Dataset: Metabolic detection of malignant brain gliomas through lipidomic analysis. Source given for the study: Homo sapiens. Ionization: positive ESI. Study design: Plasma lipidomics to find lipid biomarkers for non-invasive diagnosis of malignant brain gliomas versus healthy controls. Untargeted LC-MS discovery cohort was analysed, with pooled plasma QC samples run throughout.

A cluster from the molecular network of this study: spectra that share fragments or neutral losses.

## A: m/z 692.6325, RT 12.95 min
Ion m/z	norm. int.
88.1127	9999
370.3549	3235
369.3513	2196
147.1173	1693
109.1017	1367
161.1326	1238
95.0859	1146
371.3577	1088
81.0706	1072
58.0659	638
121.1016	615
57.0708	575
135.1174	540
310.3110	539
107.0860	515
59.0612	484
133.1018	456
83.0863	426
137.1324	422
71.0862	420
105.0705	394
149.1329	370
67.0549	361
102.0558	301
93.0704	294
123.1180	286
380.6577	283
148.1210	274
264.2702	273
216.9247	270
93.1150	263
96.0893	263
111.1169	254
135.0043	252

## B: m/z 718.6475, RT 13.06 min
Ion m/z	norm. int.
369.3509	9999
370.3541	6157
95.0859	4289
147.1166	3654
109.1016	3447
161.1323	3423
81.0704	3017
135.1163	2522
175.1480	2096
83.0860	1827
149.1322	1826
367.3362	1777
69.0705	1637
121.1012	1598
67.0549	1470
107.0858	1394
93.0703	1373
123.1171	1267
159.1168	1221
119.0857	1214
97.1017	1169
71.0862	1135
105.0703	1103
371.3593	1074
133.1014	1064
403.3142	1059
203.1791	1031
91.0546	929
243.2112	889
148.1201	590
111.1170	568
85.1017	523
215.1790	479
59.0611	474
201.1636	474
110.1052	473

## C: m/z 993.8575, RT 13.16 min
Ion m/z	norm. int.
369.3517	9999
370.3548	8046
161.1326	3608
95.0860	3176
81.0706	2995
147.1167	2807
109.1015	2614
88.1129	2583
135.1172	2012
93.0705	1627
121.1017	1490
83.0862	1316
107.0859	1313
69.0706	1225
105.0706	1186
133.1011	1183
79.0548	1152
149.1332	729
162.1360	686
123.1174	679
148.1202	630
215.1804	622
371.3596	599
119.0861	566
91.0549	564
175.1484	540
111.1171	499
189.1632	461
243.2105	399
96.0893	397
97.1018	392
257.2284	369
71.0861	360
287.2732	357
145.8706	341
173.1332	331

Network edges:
C - B: 275.2101 (+C14H29NO4)
C - A: 301.2250 (+C16H31NO4)

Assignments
B: cholesteryl ester; CE 22:4; C49H80O2; [M+NH4]+.
C: Composition C63H113N2O6+; not identified further. Another ion of the same compound would help confirm this.
A: Composition C47H82NO2+; not identified further. Likely class: Steroids and steroid derivatives.
